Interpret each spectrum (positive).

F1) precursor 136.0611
	'136.0612': 54 precursor
	'120.0379': 10
	'119.0344': 100 C5H3N4+ (NH3 lost)
	'109.0505': 4 C4H5N4+ (HCN lost)
	'94.0393': 8 C4H4N3+ (CH2N2 lost)
	'92.0240': 19 C4H2N3+ (CH4N2 lost)
Annotation: Adenine, C5H5N5, [M+H]+, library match (level 2). SMILES Nc1nc[nH]c2ncnc1-2. Belongs to Organoheterocyclic compounds > Imidazopyrimidines. Eluted at 0.3 min.

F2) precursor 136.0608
	'136.0611': 46 precursor
	'120.0371': 11
	'119.0345': 100 C5H3N4+ (NH3 lost)
	'109.0531': 7
	'94.0400': 9 C4H4N3+ (CH2N2 lost)
	'92.0241': 24 C4H2N3+ (CH4N2 lost)
Annotation: Ion formula C5H6N5+; adduct and structure open. (p = 0.92). Eluted at 0.3 min.

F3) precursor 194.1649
	'194.1651': 15 precursor
	'167.0363': 3
	'151.0357': 4
	'127.1173': 9
	'126.1141': 100
	'125.1061': 70 C7H13N2+ (C4H7N lost)
	'112.0949': 7
	'111.0918': 74 C6H11N2+ (C5H9N lost)
	'110.0851': 5
	'108.0823': 4
	'105.0424': 7
	'91.0533': 3
Annotation: Ion formula C11H20N3+; adduct and structure open. (p = 0.99). Eluted at 1.3 min.

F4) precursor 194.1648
	'194.1643': 18 precursor
	'151.0385': 8
	'138.0673': 4
	'131.0490': 5
	'127.1206': 5
	'126.1147': 100
	'125.1066': 97 C7H13N2+ (C4H7N lost)
	'112.0941': 5
	'111.0910': 95 C6H11N2+ (C5H9N lost)
	'108.0782': 4
	'94.0658': 10
Annotation: Ion formula C11H20N3+; adduct and structure open. (p = 0.99). Eluted at 1.4 min.

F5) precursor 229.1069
	'211.0966': 3
	'157.0491': 30 C7H9O4+ (C4H8O lost)
	'156.0412': 10
	'155.0336': 6 C7H7O4+ (C4H10O lost)
	'153.0544': 8 C8H9O3+ (C3H8O2 lost)
	'141.0540': 10 C7H9O3+ (C4H8O2 lost)
	'139.0385': 8 C7H7O3+ (C4H10O2 lost)
	'137.0589': 3 C8H9O2+ (C3H8O3 lost)
	'127.0385': 8 C6H7O3+
	'126.0266': 4
	'125.0227': 100 C6H5O3+
	'111.0435': 33 C6H7O2+
	'95.0488': 4 C6H7O+
	'83.0487': 4
	'69.0338': 6
Annotation: Formula C11H16O5, ion [M+H]+. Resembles LL-P880gamma (CCCC(O)C(O)c1cc(OC)cc(=O)o1) but not peak for peak; possibly an isomer. Compound class: Organoheterocyclic compounds / Pyrans. Eluted at 2.6 min.

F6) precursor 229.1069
	'157.0493': 33 C7H9O4+ (C4H8O lost)
	'156.0412': 11
	'155.0331': 6 C7H7O4+ (C4H10O lost)
	'153.0537': 6 C8H9O3+ (C3H8O2 lost)
	'141.0543': 8 C7H9O3+ (C4H8O2 lost)
	'139.0385': 9 C7H7O3+ (C4H10O2 lost)
	'127.0383': 6 C6H7O3+
	'126.0266': 5
	'125.0226': 100 C6H5O3+
	'111.0434': 33 C6H7O2+
	'99.0428': 4 C5H7O2+
	'97.0277': 4 C5H5O2+
	'83.0489': 5
	'69.0337': 7
Annotation: C11H16O5, [M+H]+: LL-P880gamma or an isomer (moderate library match). COc1cc(C(O)C(O)CCC)oc(=O)c1. Compound class: Pyrans. Eluted at 2.6 min.

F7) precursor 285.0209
	'285.0243': 4
	'157.0165': 4
	'156.0114': 76 C6H6NO2S+
	'145.0607': 3
	'132.0120': 4
	'130.0172': 9
	'120.0542': 5 C6H6N3+
	'110.0588': 5 C6H8NO+
	'109.0468': 8
	'108.0442': 100 C6H6NO+
	'95.0848': 3
	'93.0501': 4
	'92.0486': 66 C6H6N+
	'80.0497': 3 C5H6N+
Annotation: [M+H]+ of Sulfachloropyridazine (C10H9ClN4O2S); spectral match. n1nc(NS(=O)(=O)c2ccc(N)cc2)ccc1Cl. Belongs to Benzene and substituted derivatives. Eluted at 2.7 min.

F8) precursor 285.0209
	'199.0870': 4
	'158.0069': 3
	'157.0122': 5
	'156.0110': 95 C6H6NO2S+
	'151.0741': 4
	'141.0536': 4
	'136.0613': 3
	'135.0816': 4
	'132.0129': 4
	'130.0154': 10 C4H5ClN3+
	'110.0582': 8
	'108.0438': 100 C6H6NO+
	'95.0855': 3
	'93.0516': 6
	'92.0490': 79 C6H6N+
	'91.0550': 3
	'80.0508': 4
	'65.0378': 5 C5H5+
Annotation: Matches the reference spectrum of Sulfachloropyridazine. Formula C10H9ClN4O2S, ion [M+H]+, structure Nc1ccc(S(=O)(=O)Nc2ccc(Cl)nn2)cc1. Belongs to Benzene and substituted derivatives. Eluted at 2.8 min.

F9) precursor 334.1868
	'334.1875': 98 precursor
	'316.1757': 18 C16H22N5O2+ (H2O lost)
	'137.0631': 6
	'136.0611': 100 C5H6N5+
	'125.0944': 5
	'121.0634': 8 C8H9O+
	'97.0996': 4
Annotation: C16H24N5O3+; most likely C16H23N5O3 as [M+H]+. No structure assigned. Likely class: Imidazopyrimidines. (p = 0.95). Eluted at 2.8 min.
Possible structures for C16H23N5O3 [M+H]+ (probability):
- O=C(O)CCCCCCCCCC(=O)Nc1ncnc2nc[nH]c12 (in silico) (0.18)
- something else (0.82)

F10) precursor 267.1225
	'249.1123': 22 C14H17O4+ (H2O lost)
	'231.1008': 25 C14H15O3+ (2 H2O lost)
	'225.0305': 16
	'221.1169': 51 C13H17O3+ (CH2O2 lost)
	'203.1059': 23 C13H15O2+ (CH2O2 + H2O lost)
	'193.0849': 22 C11H13O3+ (C3H6O2 lost)
	'191.0699': 26 C11H11O3+ (C3H8O2 lost)
	'189.0907': 25 C12H13O2+ (C2H6O3 lost)
	'175.0743': 31 C11H11O2+ (C3H8O3 lost)
	'173.0585': 11 C11H9O2+ (C3H10O3 lost)
	'163.0746': 22 C10H11O2+
	'161.0962': 21 C11H13O+
	'159.0800': 23 C11H11O+
	'151.0739': 13 C9H11O2+
	'149.0584': 26 C9H9O2+
	'147.0795': 40 C10H11O+
	'145.0642': 38 C10H9O+
	'143.0835': 17
	'135.0809': 19
	'133.0632': 15
	'129.0698': 16 C10H9+
	'123.0786': 12
	'121.0645': 16 C8H9O+
	'119.0847': 16 C9H11+
	'107.0484': 15 C7H7O+
	'105.0687': 21 C8H9+
	'99.0436': 100 C5H7O2+
	'71.0497': 15 C4H7O+
Annotation: Ion formula C14H19O5+; adduct and structure open. (p = 0.99). Eluted at 3.3 min.

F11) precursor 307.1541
	'273.1115': 8 C16H17O4+ (CH6O lost)
	'249.1103': 9 C14H17O4+ (C3H6O lost)
	'219.0630': 21
	'217.0519': 15
	'205.0504': 22
	'203.0680': 9
	'193.0483': 34 C10H9O4+
	'191.0334': 19 C10H7O4+
	'189.0536': 12 C11H9O3+
	'181.0495': 15 C9H9O4+
	'177.0530': 18 C10H9O3+
	'175.0753': 9 C11H11O2+
	'167.0333': 43 C8H7O4+
	'165.0540': 27 C9H9O3+
	'163.1130': 13
	'163.0387': 100 C9H7O3+
	'161.0588': 22 C10H9O2+
	'151.0374': 8 C8H7O3+
	'149.0578': 7
	'141.0524': 17
	'137.0590': 16 C8H9O2+
	'131.0882': 8
	'125.0225': 17 C6H5O3+
	'123.0784': 7
	'123.0453': 13
	'107.0863': 20
	'99.0795': 11 C6H11O+
	'81.0701': 32 C6H9+
Annotation: Ion formula C17H23O5+; adduct and structure open. (p = 0.99). Eluted at 3.4 min.

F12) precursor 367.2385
	'367.2386': 100 precursor
	'308.2209': 2
	'307.2172': 11
	'292.1928': 6 C20H24N2+•
	'277.1763': 4
	'276.1749': 15
	'265.1734': 3
	'264.1744': 11 C19H22N+
	'262.1566': 3
	'261.1520': 6
	'250.1575': 2 C18H20N+
	'248.1434': 2 C18H18N+
	'246.1263': 2
	'239.1527': 4 C16H19N2+
	'238.1463': 11 C16H18N2+•
	'237.1406': 4
	'236.1431': 5 C17H18N+
	'235.1345': 2 C17H17N+•
	'222.1264': 3 C16H16N+
	'221.1188': 2 C16H15N+•
	'208.1104': 5 C15H14N+
	'207.1038': 7 C15H13N+•
	'206.0966': 4
	'196.1109': 3 C14H14N+
	'195.1021': 4
	'194.0961': 4 C14H12N+
	'192.0806': 2 C14H10N+
	'167.0720': 3 C12H9N+•
Annotation: [M+H]+, C23H30N2O2, C=CC(C)(C)c1[nH]c2cccc3c2c1CC1C3C(OC(C)=O)C(C)CN1C, Fumigaclavine C [level 2]. Belongs to Alkaloids and derivatives / Ergoline and derivatives. Eluted at 3.5 min.

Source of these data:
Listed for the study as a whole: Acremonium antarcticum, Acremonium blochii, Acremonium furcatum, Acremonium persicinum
MS platform: impact HD
Preparation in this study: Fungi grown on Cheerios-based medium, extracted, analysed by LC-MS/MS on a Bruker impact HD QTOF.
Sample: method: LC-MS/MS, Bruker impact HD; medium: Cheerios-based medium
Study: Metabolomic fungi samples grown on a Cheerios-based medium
